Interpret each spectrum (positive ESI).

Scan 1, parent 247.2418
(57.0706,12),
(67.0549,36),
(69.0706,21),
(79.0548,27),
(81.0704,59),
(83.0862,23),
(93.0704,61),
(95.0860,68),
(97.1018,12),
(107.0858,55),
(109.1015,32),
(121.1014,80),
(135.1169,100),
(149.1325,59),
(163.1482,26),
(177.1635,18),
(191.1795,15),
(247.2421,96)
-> Composition C18H31+; not identified further. Estimated probability 1.00. Observed at 10.9 min.
Annotated peaks: m/z 57.0706 C4H9+; m/z 67.0549 C5H7+; m/z 69.0706 C5H9+; m/z 79.0548 C6H7+; m/z 81.0704 C6H9+; m/z 83.0862 C6H11+; m/z 93.0704 C7H9+; m/z 95.0860 C7H11+; m/z 97.1018 C7H13+; m/z 107.0858 C8H11+; m/z 109.1015 C8H13+; m/z 121.1014 C9H13+; m/z 135.1169 C10H15+; m/z 149.1325 C11H17+; m/z 163.1482 C12H19+; m/z 177.1635 C13H21+; m/z 191.1795 C14H23+; m/z 247.2421 C18H31+ (precursor)

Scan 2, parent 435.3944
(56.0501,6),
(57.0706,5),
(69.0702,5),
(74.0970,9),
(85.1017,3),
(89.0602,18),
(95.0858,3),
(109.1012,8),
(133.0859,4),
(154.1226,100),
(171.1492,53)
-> Composition C27H51N2O2+; not identified further. Estimated probability 1.00. Observed at 11.0 min.
Annotated peaks: m/z 56.0501 C3H6N+; m/z 57.0706 C4H9+; m/z 69.0702 C5H9+; m/z 74.0970 C4H12N+; m/z 109.1012 C8H13+; m/z 154.1226 C9H16NO+; m/z 171.1492 C9H19N2O+

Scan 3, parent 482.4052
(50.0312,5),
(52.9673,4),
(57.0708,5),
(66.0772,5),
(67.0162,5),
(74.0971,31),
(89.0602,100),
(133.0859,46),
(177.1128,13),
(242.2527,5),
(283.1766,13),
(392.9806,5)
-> Composition C25H56NO7+; not identified further. Estimated probability 0.95. Observed at 11.1 min.
Annotated peaks: m/z 57.0708 C4H9+; m/z 283.1766 C12H27O7+

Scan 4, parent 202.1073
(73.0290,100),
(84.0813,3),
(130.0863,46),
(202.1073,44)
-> Composition C9H16NO4+; not identified further. Estimated probability 0.99. Observed at 11.2 min.
Annotated peaks: m/z 73.0290 C3H5O2+; m/z 130.0863 C6H12NO2+; m/z 202.1073 C9H16NO4+ (precursor)

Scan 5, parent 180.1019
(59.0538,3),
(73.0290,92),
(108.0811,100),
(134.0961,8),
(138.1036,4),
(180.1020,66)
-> Composition C10H14NO2+; not identified further. Estimated probability 1.00. Observed at 11.3 min.
Annotated peaks: m/z 73.0290 C3H5O2+; m/z 108.0811 C7H10N+; m/z 134.0961 C9H12N+; m/z 180.1020 C10H14NO2+ (precursor)
Chance of each structure for C10H13NO2 [M+H]+: 3-hydroxy-N-(4-methylphenyl)propanamide, Cc1ccc(NC(=O)CCO)cc1, p=0.07; 5-(3-hydroxypropionyl)-2,3-dihydro-1H-pyrrolizine, O=C(CCO)c1ccc2n1CCC2, p=0.03; not listed, p=0.90

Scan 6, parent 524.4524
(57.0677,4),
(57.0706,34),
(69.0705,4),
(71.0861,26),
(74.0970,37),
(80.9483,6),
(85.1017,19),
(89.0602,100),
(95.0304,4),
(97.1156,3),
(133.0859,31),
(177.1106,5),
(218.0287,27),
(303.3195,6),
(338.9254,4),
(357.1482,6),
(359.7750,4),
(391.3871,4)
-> Composition C28H62NO7+; not identified further. Estimated probability 0.99. Observed at 11.4 min.
Annotated peaks: m/z 57.0706 C4H9+; m/z 69.0705 C5H9+; m/z 71.0861 C5H11+; m/z 85.1017 C6H13+

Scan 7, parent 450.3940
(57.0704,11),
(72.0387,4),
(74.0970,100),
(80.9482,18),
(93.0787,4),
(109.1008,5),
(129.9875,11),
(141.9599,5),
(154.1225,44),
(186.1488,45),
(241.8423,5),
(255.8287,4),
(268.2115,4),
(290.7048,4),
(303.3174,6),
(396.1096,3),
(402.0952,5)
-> Composition C28H52NO3+; not identified further. Estimated probability 0.93. Observed at 11.6 min.
Annotated peaks: m/z 57.0704 C4H9+; m/z 74.0970 C4H12N+; m/z 109.1008 C8H13+; m/z 154.1225 C9H16NO+; m/z 186.1488 C10H20NO2+

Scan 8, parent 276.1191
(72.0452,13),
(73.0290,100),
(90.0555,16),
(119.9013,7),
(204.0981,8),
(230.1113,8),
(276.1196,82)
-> Composition C10H18N3O6+; not identified further. Estimated probability 0.96. Observed at 11.8 min.
Annotated peaks: m/z 72.0452 C3H6NO+; m/z 73.0290 C3H5O2+; m/z 90.0555 C3H8NO2+; m/z 204.0981 C7H14N3O4+; m/z 276.1196 C10H18N3O6+ (precursor)

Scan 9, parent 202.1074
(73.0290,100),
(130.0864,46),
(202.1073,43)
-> Composition C9H16NO4+; not identified further. Likely class: Carboxylic acids and derivatives. Estimated probability 0.99. Observed at 12.1 min.
Annotated peaks: m/z 73.0290 C3H5O2+; m/z 130.0864 C6H12NO2+; m/z 202.1073 C9H16NO4+ (precursor)

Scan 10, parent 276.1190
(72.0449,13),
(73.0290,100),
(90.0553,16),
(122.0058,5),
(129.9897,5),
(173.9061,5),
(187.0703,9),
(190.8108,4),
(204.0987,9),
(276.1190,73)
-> Composition C10H18N3O6+; not identified further. Estimated probability 0.96. Observed at 12.3 min.
Annotated peaks: m/z 72.0449 C3H6NO+; m/z 73.0290 C3H5O2+; m/z 90.0553 C3H8NO2+; m/z 204.0987 C7H14N3O4+; m/z 276.1190 C10H18N3O6+ (precursor)

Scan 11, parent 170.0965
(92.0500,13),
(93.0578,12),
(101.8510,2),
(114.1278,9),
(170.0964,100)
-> Composition C12H12N+; not identified further. Estimated probability 1.00. Observed at 12.4 min.
Annotated peaks: m/z 92.0500 C6H6N+; m/z 93.0578 C6H7N+•; m/z 170.0964 C12H12N+ (precursor)

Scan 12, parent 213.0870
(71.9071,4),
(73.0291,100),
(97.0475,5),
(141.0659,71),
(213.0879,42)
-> C9H13N2O4+; most likely C9H12N2O4 as [M+H]+. No structure assigned. Estimated probability 0.92. Observed at 12.4 min.
Annotated peaks: m/z 73.0291 C3H5O2+; m/z 141.0659 C6H9N2O2+; m/z 213.0879 C9H13N2O4+ (precursor)

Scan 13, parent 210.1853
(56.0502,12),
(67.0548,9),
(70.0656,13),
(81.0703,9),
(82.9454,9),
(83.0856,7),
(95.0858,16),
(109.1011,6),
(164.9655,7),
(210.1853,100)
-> Composition C13H24NO+; not identified further. Estimated probability 1.00. Observed at 12.8 min.
Annotated peaks: m/z 56.0502 C3H6N+; m/z 67.0548 C5H7+; m/z 70.0656 C4H8N+; m/z 81.0703 C6H9+; m/z 83.0856 C6H11+; m/z 95.0858 C7H11+; m/z 109.1011 C8H13+; m/z 210.1853 C13H24NO+ (precursor)
Chance of each structure for C13H23NO [M+H]+: N-prop-2-ynyldecanamide, C#CCNC(=O)CCCCCCCCC, p=0.12; N-spiro[5.5]undecan-3-ylacetamide, CC(=O)NC1CCC2(CCCCC2)CC1, p=0.03; not listed, p=0.85

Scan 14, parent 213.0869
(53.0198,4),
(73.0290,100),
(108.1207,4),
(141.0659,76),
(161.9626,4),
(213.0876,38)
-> Composition C9H13N2O4+; not identified further. Estimated probability 0.99. Observed at 12.9 min.
Annotated peaks: m/z 73.0290 C3H5O2+; m/z 141.0659 C6H9N2O2+; m/z 213.0876 C9H13N2O4+ (precursor)

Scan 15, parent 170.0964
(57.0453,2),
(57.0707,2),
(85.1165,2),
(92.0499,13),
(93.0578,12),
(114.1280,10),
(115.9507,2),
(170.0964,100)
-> Composition C12H12N+; not identified further. Estimated probability 1.00. Observed at 13.3 min.
Annotated peaks: m/z 92.0499 C6H6N+; m/z 93.0578 C6H7N+•; m/z 170.0964 C12H12N+ (precursor)

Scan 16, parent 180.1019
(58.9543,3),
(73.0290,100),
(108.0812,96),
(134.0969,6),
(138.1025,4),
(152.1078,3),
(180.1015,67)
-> Composition C10H14NO2+; not identified further. Estimated probability 1.00. Observed at 13.9 min.
Annotated peaks: m/z 73.0290 C3H5O2+; m/z 108.0812 C7H10N+; m/z 134.0969 C9H12N+; m/z 180.1015 C10H14NO2+ (precursor)

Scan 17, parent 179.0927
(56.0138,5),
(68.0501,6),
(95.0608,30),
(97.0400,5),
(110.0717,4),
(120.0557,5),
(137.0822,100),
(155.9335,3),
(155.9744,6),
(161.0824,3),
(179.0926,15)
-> C8H11N4O+; most likely C8H10N4O as [M+H]+. No structure assigned. Estimated probability 0.90. Observed at 14.1 min.
Annotated peaks: m/z 56.0138 C2H2NO+; m/z 68.0501 C4H6N+; m/z 95.0608 C5H7N2+; m/z 97.0400 C4H5N2O+; m/z 120.0557 C6H6N3+; m/z 137.0822 C6H9N4+; m/z 179.0926 C8H11N4O+ (precursor)

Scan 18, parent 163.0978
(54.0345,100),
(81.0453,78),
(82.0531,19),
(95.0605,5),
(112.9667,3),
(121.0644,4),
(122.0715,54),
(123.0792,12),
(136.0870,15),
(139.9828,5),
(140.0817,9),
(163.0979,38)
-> Composition C8H11N4+; not identified further. Estimated probability 1.00. Observed at 14.1 min.
Annotated peaks: m/z 54.0345 C3H4N+; m/z 81.0453 C4H5N2+; m/z 95.0605 C5H7N2+; m/z 122.0715 C6H8N3+; m/z 123.0792 C6H9N3+•; m/z 136.0870 C7H10N3+; m/z 163.0979 C8H11N4+ (precursor)

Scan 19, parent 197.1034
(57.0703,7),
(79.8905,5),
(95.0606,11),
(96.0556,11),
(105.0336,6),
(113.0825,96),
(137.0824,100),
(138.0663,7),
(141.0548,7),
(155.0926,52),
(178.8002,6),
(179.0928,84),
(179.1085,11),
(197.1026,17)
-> C8H13N4O2+; most likely C8H12N4O2 as [M+H]+. No structure assigned. Estimated probability 0.99. Observed at 14.1 min.
Annotated peaks: m/z 57.0703 C4H9+; m/z 95.0606 C5H7N2+; m/z 96.0556 C4H6N3+; m/z 113.0825 C4H9N4+; m/z 137.0824 C6H9N4+; m/z 138.0663 C6H8N3O+; m/z 155.0926 C6H11N4O+; m/z 179.0928 C8H11N4O+; m/z 197.1026 C8H13N4O2+ (precursor)

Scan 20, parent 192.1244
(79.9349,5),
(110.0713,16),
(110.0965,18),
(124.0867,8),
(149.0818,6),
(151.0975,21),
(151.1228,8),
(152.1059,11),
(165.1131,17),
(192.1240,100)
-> Composition C9H14N5+; not identified further. Estimated probability 1.00. Observed at 14.1 min.
Annotated peaks: m/z 110.0713 C5H8N3+; m/z 110.0965 C7H12N+; m/z 124.0867 C6H10N3+; m/z 149.0818 C7H9N4+; m/z 151.0975 C7H11N4+; m/z 152.1059 C7H12N4+•; m/z 165.1131 C8H13N4+; m/z 192.1240 C9H14N5+ (precursor)

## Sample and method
Source given for the study: environmental samples
Acquired on: Q Exactive
Method: LC-MS/MS positive mode, Q Exactive
Material: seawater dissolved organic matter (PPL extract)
Setting: shipboard incubation experiment
Study: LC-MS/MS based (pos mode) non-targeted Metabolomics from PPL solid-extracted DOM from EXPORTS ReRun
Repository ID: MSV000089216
